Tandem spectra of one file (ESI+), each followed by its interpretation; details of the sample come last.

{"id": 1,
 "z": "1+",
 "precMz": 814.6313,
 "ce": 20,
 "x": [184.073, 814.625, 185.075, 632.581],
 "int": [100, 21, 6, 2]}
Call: phosphatidylcholine; PC 38:2; C46H88NO8P; [M+H]+. Only the total of carbons and double bonds is known. tR 306 s.
Peak assignments: 814.625 C46H89NO8P+ (precursor) | 184.073 C5H15NO4P+

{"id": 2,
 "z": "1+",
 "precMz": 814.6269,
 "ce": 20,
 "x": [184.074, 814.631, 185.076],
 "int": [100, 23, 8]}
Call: [M+H]+ of PC 38:2, C46H88NO8P (rule-based lipid annotation). Only the total of carbons and double bonds is known. tR 307 s.
Peak assignments: 814.631 C46H89NO8P+ (precursor) | 184.074 C5H15NO4P+

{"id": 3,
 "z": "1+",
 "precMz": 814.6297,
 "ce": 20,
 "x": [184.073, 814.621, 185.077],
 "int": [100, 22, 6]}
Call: Ion C46H89NO8P+, likely [M+H]+ of C46H88NO8P; structure open. Class: Glycerophospholipids. (p = 1.00). tR 309 s.
Peak assignments: 184.073 C5H15NO4P+

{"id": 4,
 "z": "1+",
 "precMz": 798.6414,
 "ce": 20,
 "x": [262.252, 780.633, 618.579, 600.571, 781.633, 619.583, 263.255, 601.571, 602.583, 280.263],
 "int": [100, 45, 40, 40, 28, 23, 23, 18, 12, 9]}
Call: Ion formula C46H88NO9+; adduct and structure open. Class: Sphingolipids. (p = 0.99). tR 309 s.
Peak assignments: 780.633 C46H86NO8+ loss of H2O | 619.583 C44H75O+ | 618.579 C40H76NO3+ | 601.571 C44H73+ | 600.571 C40H74NO2+ | 280.263 C18H34NO+ | 262.252 C18H32N+

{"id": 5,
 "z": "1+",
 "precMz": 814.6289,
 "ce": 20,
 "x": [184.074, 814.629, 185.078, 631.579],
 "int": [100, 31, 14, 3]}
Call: PC 38:2, C46H88NO8P, [M+H]+; phosphatidylcholine by its class-specific fragments. Only the total of carbons and double bonds is known. tR 310 s.
Peak assignments: 814.629 C46H89NO8P+ (precursor) | 184.074 C5H15NO4P+

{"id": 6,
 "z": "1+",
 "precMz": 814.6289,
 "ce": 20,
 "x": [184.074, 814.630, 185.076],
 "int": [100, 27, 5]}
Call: Fragments are those of a phosphatidylcholine. Mass fits PC 38:2, C46H88NO8P, as [M+H]+. tR 311 s.
Peak assignments: 814.630 C46H89NO8P+ (precursor) | 184.074 C5H15NO4P+

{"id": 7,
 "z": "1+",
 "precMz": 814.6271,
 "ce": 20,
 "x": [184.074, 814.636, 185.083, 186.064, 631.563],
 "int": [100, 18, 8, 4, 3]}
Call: Level 3: PC 38:2 | C46H88NO8P | [M+H]+. Only the total of carbons and double bonds is known. tR 312 s.
Peak assignments: 814.636 C46H89NO8P+ (precursor) | 184.074 C5H15NO4P+

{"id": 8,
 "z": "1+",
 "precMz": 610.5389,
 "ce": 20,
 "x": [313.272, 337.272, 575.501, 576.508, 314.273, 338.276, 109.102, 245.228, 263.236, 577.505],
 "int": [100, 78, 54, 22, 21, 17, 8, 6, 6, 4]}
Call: diacylglycerol; DG 16:0_18:2; C37H68O5; [M+NH4]+. tR 313 s.
Peak assignments: 575.501 C37H67O4+ loss of H2O + NH3 | 337.272 C21H37O3+ | 313.272 C19H37O3+ | 263.236 C18H31O+ | 109.102 C8H13+

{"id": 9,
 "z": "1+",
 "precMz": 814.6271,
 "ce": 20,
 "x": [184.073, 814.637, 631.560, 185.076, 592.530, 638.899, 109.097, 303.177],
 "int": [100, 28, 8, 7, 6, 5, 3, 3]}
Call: [M+H]+ of PC 38:2, C46H88NO8P (rule-based lipid annotation). tR 313 s.
Peak assignments: 814.637 C46H89NO8P+ (precursor) | 592.530 C37H70NO4+ | 184.073 C5H15NO4P+

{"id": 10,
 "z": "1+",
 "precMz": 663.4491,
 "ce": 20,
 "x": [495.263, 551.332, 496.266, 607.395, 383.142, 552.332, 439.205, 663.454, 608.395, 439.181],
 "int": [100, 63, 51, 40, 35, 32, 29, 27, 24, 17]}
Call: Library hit: Tris(2,4-di-tert-butylphenyl)phosphate; C42H63O4P; [M+H]+; CC(C)(C)c1ccc(OP(=O)(Oc2ccc(C(C)(C)C)cc2C(C)(C)C)Oc2ccc(C(C)(C)C)cc2C(C)(C)C)c(C(C)(C)C)c1. Compound class: Organic acids and derivatives > Organic phosphoric acids and derivatives. tR 313 s.
Peak assignments: 663.454 C42H64O4P+ (precursor) | 607.395 C38H56O4P+ loss of C4H8 | 551.332 C34H48O4P+ | 439.205 C26H32O4P+ | 383.142 C22H24O4P+

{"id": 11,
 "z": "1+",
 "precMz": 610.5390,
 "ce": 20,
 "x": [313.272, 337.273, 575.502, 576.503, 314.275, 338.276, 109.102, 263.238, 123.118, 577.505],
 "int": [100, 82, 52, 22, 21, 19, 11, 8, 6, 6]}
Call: Level 3: DG 16:0_18:2 | C37H68O5 | [M+NH4]+. tR 314 s.
Peak assignments: 575.502 C37H67O4+ loss of H2O + NH3 | 337.273 C21H37O3+ | 263.238 C18H31O+ | 109.102 C8H13+

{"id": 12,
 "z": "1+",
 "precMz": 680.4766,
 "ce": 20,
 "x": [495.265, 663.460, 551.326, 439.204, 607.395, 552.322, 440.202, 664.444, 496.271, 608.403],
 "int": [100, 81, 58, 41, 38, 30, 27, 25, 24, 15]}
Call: Ion formula C42H67NO4P+; adduct and structure open. This ion alone may not settle the call. (p = 0.96). tR 316 s.
Peak assignments: 552.322 C33H47NO4P+ | 551.326 C34H48O4P+ | 495.265 C30H40O4P+ | 439.204 C26H32O4P+

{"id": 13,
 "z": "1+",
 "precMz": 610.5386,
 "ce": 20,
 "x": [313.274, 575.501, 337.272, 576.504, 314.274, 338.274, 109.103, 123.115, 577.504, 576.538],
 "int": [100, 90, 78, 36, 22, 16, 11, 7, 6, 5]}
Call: Lipid: DG 16:0_18:2 (C37H68O5, [M+NH4]+). tR 318 s.
Peak assignments: 575.501 C37H67O4+ loss of H2O + NH3 | 337.272 C21H37O3+ | 313.274 C19H37O3+

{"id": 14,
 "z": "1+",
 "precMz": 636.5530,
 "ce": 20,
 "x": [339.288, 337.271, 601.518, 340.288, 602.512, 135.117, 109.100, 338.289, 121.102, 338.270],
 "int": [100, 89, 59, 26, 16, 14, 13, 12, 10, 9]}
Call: diacylglycerol; DG 18:1_18:2; C39H70O5; [M+NH4]+. tR 319 s.
Peak assignments: 602.512 C38H68NO4+ loss of CH6O | 601.518 C39H69O4+ loss of H2O + NH3 | 339.288 C21H39O3+ | 338.270 C20H36NO3+ | 135.117 C10H15+

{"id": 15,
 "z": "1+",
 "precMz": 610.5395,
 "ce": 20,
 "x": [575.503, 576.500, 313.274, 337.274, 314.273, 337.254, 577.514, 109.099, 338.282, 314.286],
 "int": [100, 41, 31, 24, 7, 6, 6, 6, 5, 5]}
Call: Ion formula C37H72NO5+; adduct and structure open. Class: Glycerolipids. (p = 1.00). tR 320 s.
Peak assignments: 576.500 C36H66NO4+ loss of CH6O | 575.503 C37H67O4+ loss of H2O + NH3 | 337.274 C21H37O3+ | 314.286 C22H36N+ | 313.274 C19H37O3+

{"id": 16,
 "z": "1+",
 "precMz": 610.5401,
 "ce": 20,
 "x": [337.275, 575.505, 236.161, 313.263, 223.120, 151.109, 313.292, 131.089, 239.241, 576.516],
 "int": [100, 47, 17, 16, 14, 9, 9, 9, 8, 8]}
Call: Ion C37H72NO5+, likely [M+NH4]+ of C37H68O5; structure open. Class: Glycerolipids. (p = 1.00). tR 323 s.
Peak assignments: 575.505 C37H67O4+ loss of H2O + NH3 | 337.275 C21H37O3+ | 223.120 C12H17NO3+•

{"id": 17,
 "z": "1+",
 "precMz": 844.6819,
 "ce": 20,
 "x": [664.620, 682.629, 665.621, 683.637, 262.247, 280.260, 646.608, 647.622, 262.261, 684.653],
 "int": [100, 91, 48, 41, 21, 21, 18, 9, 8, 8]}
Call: Ion C48H94NO10+, likely [M+H]+ of C48H93NO10; structure open. Class: Sphingolipids. (p = 0.96). tR 325 s.
Peak assignments: 684.653 C42H86NO5+ | 683.637 C46H83O3+ | 682.629 C46H82O3+• | 664.620 C42H82NO4+ | 646.608 C46H78O+•

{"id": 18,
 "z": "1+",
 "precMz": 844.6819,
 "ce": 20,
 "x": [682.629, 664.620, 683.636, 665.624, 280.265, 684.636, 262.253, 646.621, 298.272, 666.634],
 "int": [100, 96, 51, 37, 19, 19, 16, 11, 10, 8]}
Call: Ion C48H94NO10+, likely [M+H]+ of C48H93NO10; structure open. Class: Sphingolipids. (p = 0.97). tR 326 s.
Peak assignments: 683.636 C46H83O3+ | 682.629 C46H82O3+• | 262.253 C18H32N+

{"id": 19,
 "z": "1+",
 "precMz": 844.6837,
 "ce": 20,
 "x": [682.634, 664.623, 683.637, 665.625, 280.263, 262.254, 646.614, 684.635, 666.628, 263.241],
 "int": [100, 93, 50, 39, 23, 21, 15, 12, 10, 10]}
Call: Ion C48H94NO10+, likely [M+H]+ of C48H93NO10; structure open. Class: Sphingolipids. (p = 0.97). tR 327 s.
Peak assignments: 682.634 C42H84NO5+ | 664.623 C42H82NO4+ | 646.614 C42H80NO3+ | 280.263 C18H34NO+ | 262.254 C18H32N+

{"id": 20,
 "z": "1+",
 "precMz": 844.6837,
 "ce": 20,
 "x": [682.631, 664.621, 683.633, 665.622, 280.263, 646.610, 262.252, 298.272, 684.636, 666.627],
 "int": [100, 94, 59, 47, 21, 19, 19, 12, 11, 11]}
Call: Ion C48H94NO10+, likely [M+H]+ of C48H93NO10; structure open. Class: Sphingolipids. (p = 0.97). tR 327 s.
Peak assignments: 683.633 C46H83O3+ | 682.631 C42H84NO5+ | 665.622 C46H81O2+ | 664.621 C42H82NO4+ | 646.610 C42H80NO3+ | 298.272 C18H36NO2+ | 280.263 C18H34NO+ | 262.252 C18H32N+

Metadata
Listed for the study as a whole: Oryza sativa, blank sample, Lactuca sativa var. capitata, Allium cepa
MS platform: Waters Xevo G2 Q-Tof
This injection: tissue: leaf, stem; growth med: soil (promix and vermiculite); organism: Zea mays subsp. Mays; cultivar: Superior corn
Study: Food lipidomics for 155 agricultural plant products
